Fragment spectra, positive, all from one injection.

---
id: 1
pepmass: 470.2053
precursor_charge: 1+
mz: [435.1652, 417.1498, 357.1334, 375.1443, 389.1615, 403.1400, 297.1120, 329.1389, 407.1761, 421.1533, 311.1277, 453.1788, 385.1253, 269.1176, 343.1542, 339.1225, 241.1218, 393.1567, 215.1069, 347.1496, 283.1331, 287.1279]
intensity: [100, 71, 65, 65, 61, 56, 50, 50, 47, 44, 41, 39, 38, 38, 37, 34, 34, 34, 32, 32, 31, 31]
label: ["C22H27O9+ (H2O + NH3 lost)", null, "C20H21O6+", "C20H23O7+ (C2H9NO3 lost)", "C21H25O7+ (CH7NO3 lost)", "C21H23O8+ (CH9NO2 lost)", null, "C19H21O5+", null, null, "C19H19O4+", null, null, null, "C20H23O5+", "C20H19O5+", "C16H17O2+", null, "C14H15O2+", "C19H23O6+", null, "C17H19O4+"]
-> Likely formula C22H28O10 ([M+NH4]+, ion C22H32NO10+). It comes off at 4.0 min.

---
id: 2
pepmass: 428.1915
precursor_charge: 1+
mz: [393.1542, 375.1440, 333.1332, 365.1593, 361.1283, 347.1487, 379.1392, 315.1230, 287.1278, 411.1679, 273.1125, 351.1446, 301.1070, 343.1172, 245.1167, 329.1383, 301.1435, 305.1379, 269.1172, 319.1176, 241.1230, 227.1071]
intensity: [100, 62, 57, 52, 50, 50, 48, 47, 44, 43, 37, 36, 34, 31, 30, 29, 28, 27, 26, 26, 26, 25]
label: ["C20H25O8+ (H2O + NH3 lost)", "C20H23O7+ (2 H2O + NH3 lost)", "C18H21O6+ (C2H9NO3 lost)", "C19H25O7+ (CH5NO2 lost)", "C19H21O7+ (CH9NO2 lost)", "C19H23O6+ (CH7NO3 lost)", "C19H23O8+ (CH7NO lost)", "C18H19O5+", "C17H19O4+", null, null, "C18H23O7+ (C2H7NO2 lost)", "C17H17O5+", "C19H19O6+ (CH11NO3 lost)", "C15H17O3+", "C19H21O5+ (CH9NO4 lost)", "C18H21O4+", "C17H21O5+", "C17H17O3+", "C17H19O6+", null, "C15H15O2+"]
-> Likely formula C20H26O9 ([M+NH4]+, ion C20H30NO9+). It comes off at 3.9 min.

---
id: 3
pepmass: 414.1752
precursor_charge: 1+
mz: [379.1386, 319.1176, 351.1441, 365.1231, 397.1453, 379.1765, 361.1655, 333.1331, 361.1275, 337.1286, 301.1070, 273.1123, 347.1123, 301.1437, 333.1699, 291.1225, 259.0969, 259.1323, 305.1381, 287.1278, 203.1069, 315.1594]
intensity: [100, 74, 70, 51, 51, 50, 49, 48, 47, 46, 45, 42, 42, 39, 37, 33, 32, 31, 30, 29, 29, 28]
label: ["C19H23O8+ (H2O + NH3 lost)", "C17H19O6+ (C2H9NO3 lost)", "C18H23O7+ (CH5NO2 lost)", "C18H21O8+ (CH7NO lost)", null, null, null, "C18H21O6+ (CH7NO3 lost)", "C19H21O7+ (2 H2O + NH3 lost)", "C17H21O7+ (C2H7NO2 lost)", "C17H17O5+", "C16H17O4+", "C18H19O7+ (CH9NO2 lost)", "C18H21O4+", null, "C16H19O5+", null, "C16H19O3+", "C17H21O5+", "C17H19O4+", "C13H15O2+", null]
-> Likely formula C19H24O9 ([M+NH4]+, ion C19H28NO9+). It comes off at 3.9 min.

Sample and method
Source given for the study: environmental samples
Instrument: Q Exactive
Study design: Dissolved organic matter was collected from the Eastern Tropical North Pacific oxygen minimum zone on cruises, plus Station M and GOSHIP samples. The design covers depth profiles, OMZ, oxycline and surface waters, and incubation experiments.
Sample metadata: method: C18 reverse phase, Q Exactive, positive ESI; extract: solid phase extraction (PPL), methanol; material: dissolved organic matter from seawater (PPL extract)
Data set: Lab ETNP 2017 and 2018
Repository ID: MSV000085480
